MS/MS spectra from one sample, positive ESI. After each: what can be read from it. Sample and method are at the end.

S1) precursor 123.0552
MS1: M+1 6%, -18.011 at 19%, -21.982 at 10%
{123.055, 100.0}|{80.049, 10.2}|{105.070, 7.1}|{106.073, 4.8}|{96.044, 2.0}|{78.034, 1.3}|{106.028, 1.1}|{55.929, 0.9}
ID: [M+H]+ of C6H6N2O: Nicotinamide, NC(=O)c1cccnc1. Class: Pyridines and derivatives. Retention time: 1285 s. Energy setting: 40.
Annotated peaks: 123.055 = precursor; 106.028 = C6H4NO+; 96.044 = C5H6NO+; 80.049 = C5H6N+; 78.034 = C5H4N+
Chance of each structure for C6H6N2O [M+H]+: Nicotinamide, NC(=O)c1cccnc1: 92%; something else: 8%

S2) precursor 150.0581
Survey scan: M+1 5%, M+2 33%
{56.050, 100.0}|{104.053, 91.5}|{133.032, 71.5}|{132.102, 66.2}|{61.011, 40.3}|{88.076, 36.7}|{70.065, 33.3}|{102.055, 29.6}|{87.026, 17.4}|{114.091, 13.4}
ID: C5H11NO2S, [M+H]+: Methionine or an isomer (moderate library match). CSCCC(N)C(=O)O. Belongs to Organic acids and derivatives / Carboxylic acids and derivatives. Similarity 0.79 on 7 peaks. Retention time: 1285 s. Energy setting: 40.
Annotated peaks: 133.032 = C5H9O2S+; 104.053 = C4H10NS+; 102.055 = C4H8NO2+; 87.026 = C4H7S+; 70.065 = C4H8N+; 61.011 = C2H5S+; 56.050 = C3H6N+

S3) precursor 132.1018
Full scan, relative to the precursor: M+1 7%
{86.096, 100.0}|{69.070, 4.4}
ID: Likely formula C6H13NO2 ([M+H]+, ion C6H14NO2+). Class: Carboxylic acids and derivatives. Retention time: 1288 s. Energy setting: 40.
Annotated peaks: 86.096 = C5H12N+; 69.070 = C5H9+
Chance of each structure for C6H13NO2 [M+H]+: Leucine, CC(C)CC(N)C(=O)O: 28%; Isoleucine, CCC(C)C(N)C(=O)O: 8%; something else: 64%

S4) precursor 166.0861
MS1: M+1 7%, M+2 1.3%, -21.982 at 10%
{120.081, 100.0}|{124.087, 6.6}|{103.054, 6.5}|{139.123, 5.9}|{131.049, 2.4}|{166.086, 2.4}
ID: [M+H]+ of C9H11NO2: Phenylalanine, NC(Cc1ccccc1)C(=O)O. Class: Carboxylic acids and derivatives. Retention time: 1292 s. Energy setting: 40.
Annotated peaks: 166.086 = precursor; 120.081 = C8H10N+ phenylalanine immonium; 103.054 = C8H7+
Chance of each structure for C9H11NO2 [M+H]+: Phenylalanine, NC(Cc1ccccc1)C(=O)O: 94%; something else: 6%

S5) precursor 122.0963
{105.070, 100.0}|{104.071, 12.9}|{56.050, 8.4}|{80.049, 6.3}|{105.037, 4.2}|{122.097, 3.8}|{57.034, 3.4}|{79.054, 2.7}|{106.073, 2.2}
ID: The ion is C8H12N+. Class: Benzene and substituted derivatives. Retention time: 1292 s. Energy setting: 40.
Annotated peaks: 122.097 = precursor; 105.070 = C8H9+; 80.049 = C5H6N+; 56.050 = C3H6N+

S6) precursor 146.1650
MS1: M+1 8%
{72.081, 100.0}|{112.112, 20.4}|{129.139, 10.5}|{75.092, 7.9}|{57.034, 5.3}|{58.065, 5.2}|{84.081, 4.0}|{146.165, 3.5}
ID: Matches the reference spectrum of spermidine. Formula C7H19N3, ion [M+H]+, structure NCCCCNCCCN. Belongs to Organic nitrogen compounds > Organonitrogen compounds. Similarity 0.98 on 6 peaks. Retention time: 1295 s. Energy setting: 40.
Annotated peaks: 146.165 = precursor; 129.139 = C7H17N2+; 75.092 = C3H11N2+; 72.081 = C4H10N+ from *CCCCN; 58.065 = C3H8N+

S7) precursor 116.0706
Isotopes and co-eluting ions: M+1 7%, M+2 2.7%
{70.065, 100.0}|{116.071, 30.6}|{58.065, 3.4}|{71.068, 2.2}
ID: [M+H]+ of C5H9NO2: Proline, O=C(O)C1CCCN1. Class: Carboxylic acids and derivatives. Retention time: 1296 s. Energy setting: 40.
Annotated peaks: 116.071 = precursor; 70.065 = C4H8N+ pyrrolinium (proline/pyrrolidine immonium)
Chance of each structure for C5H9NO2 [M+H]+: Proline, O=C(O)C1CCCN1: 91%; something else: 9%

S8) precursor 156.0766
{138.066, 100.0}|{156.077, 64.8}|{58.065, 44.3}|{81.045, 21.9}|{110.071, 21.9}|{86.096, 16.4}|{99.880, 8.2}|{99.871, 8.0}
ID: Likely formula C6H9N3O2 ([M+H]+, ion C6H10N3O2+). Retention time: 1296 s. Energy setting: 40.
Annotated peaks: 156.077 = precursor; 138.066 = C6H8N3O+; 110.071 = C5H8N3+; 81.045 = C4H5N2+; 58.065 = C3H8N+

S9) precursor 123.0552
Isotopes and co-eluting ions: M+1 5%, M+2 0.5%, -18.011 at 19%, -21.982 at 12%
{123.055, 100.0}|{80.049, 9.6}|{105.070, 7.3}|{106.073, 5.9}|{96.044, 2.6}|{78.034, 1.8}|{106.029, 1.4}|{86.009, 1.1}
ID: [M+H]+ of C6H6N2O: Nicotinamide, NC(=O)c1cccnc1. Class: Pyridines and derivatives. Retention time: 1297 s. Energy setting: 40.
Annotated peaks: 123.055 = precursor; 106.029 = C6H4NO+; 96.044 = C5H6NO+; 80.049 = C5H6N+; 78.034 = C5H4N+
Chance of each structure for C6H6N2O [M+H]+: Nicotinamide, NC(=O)c1cccnc1: 92%; something else: 8%

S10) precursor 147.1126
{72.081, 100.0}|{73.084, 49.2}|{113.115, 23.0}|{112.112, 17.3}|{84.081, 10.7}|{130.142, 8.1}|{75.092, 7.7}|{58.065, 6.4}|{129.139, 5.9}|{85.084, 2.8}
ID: The ion is C6H15N2O2+. Retention time: 1299 s. Energy setting: 40.
Annotated peaks: 84.081 = C5H10N+; 75.092 = C3H11N2+; 72.081 = C4H10N+; 58.065 = C3H8N+

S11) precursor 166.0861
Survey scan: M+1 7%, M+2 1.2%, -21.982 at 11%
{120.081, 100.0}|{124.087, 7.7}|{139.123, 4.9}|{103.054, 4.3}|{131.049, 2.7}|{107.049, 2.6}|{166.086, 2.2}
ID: The ion is C9H12NO2+. Class: Carboxylic acids and derivatives. Retention time: 1304 s. Energy setting: 40.
Annotated peaks: 166.086 = precursor; 120.081 = C8H10N+; 103.054 = C8H7+

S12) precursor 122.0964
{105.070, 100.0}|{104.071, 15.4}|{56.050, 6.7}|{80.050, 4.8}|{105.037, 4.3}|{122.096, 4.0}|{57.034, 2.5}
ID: The ion is C8H12N+. Class: Benzene and substituted derivatives. Retention time: 1304 s. Energy setting: 40.
Annotated peaks: 122.096 = precursor; 105.070 = C8H9+; 80.050 = C5H6N+; 56.050 = C3H6N+

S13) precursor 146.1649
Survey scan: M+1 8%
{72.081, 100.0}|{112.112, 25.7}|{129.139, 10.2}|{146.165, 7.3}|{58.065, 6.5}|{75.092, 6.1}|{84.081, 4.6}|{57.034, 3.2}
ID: C7H19N3, seen as [M+H]+. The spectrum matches spermidine, NCCCCNCCCN (MSI level 2). Belongs to Organic nitrogen compounds > Organonitrogen compounds. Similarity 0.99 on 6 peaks. Retention time: 1308 s. Energy setting: 40.
Annotated peaks: 146.165 = precursor; 129.139 = C7H17N2+; 75.092 = C3H11N2+; 72.081 = C4H10N+ from *CCCCN; 58.065 = C3H8N+

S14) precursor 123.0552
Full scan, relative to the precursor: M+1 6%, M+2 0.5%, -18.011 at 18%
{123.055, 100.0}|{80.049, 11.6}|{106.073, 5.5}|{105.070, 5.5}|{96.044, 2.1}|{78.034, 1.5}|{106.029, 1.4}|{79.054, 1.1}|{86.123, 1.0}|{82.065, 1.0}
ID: [M+H]+ of C6H6N2O: Nicotinamide, NC(=O)c1cccnc1. Class: Pyridines and derivatives. Retention time: 1310 s. Energy setting: 40.
Annotated peaks: 123.055 = precursor; 106.029 = C6H4NO+; 96.044 = C5H6NO+; 80.049 = C5H6N+; 78.034 = C5H4N+
Chance of each structure for C6H6N2O [M+H]+: Nicotinamide, NC(=O)c1cccnc1: 92%; something else: 8%

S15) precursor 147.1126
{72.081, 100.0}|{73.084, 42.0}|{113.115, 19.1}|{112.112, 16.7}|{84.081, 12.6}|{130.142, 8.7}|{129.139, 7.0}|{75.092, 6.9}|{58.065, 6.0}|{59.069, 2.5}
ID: The ion is C6H15N2O2+. Retention time: 1312 s. Energy setting: 40.
Annotated peaks: 84.081 = C5H10N+; 75.092 = C3H11N2+; 72.081 = C4H10N+; 58.065 = C3H8N+

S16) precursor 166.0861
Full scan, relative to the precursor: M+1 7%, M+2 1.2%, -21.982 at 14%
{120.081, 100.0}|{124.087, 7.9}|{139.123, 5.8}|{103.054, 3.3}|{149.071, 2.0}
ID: [M+H]+ of C9H11NO2: Phenylalanine, NC(Cc1ccccc1)C(=O)O. Class: Carboxylic acids and derivatives. Retention time: 1317 s. Energy setting: 40.
Annotated peaks: 120.081 = C8H10N+ phenylalanine immonium
Chance of each structure for C9H11NO2 [M+H]+: Phenylalanine, NC(Cc1ccccc1)C(=O)O: 93%; something else: 7%

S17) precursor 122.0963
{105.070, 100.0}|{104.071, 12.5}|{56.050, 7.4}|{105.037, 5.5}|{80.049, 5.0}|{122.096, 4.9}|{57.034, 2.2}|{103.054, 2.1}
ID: The ion is C8H12N+. Class: Benzene and substituted derivatives. Retention time: 1317 s. Energy setting: 40.
Annotated peaks: 122.096 = precursor; 105.070 = C8H9+; 80.049 = C5H6N+; 56.050 = C3H6N+

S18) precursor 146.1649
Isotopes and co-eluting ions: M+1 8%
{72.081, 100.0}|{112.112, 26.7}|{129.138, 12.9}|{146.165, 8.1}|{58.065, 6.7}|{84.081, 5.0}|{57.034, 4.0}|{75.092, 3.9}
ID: spermidine, C7H19N3, [M+H]+, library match (level 2). SMILES NCCCCNCCCN. Compound class: Organic nitrogen compounds / Organonitrogen compounds. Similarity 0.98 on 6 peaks. Retention time: 1321 s. Energy setting: 40.
Annotated peaks: 146.165 = precursor; 129.138 = C7H17N2+; 75.092 = C3H11N2+; 72.081 = C4H10N+ from *CCCCN; 58.065 = C3H8N+

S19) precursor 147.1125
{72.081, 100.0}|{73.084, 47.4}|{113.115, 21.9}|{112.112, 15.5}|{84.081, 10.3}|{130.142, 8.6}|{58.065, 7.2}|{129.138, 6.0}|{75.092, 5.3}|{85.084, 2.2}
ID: The ion is C6H15N2O2+. Retention time: 1324 s. Energy setting: 40.
Annotated peaks: 84.081 = C5H10N+; 75.092 = C3H11N2+; 72.081 = C4H10N+; 58.065 = C3H8N+

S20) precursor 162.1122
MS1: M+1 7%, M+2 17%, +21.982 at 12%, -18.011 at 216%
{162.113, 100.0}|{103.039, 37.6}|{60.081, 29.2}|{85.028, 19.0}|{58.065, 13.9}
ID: The ion is C7H16NO3+. Retention time: 1326 s. Energy setting: 40.
Annotated peaks: 162.113 = precursor; 103.039 = C4H7O3+; 85.028 = C4H5O2+; 60.081 = C3H10N+; 58.065 = C3H8N+

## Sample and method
Species: Mus musculus
MS platform: Thermo Q Exactive Orbitrap
Material: T cells
Extract: 80% methanol
Sample: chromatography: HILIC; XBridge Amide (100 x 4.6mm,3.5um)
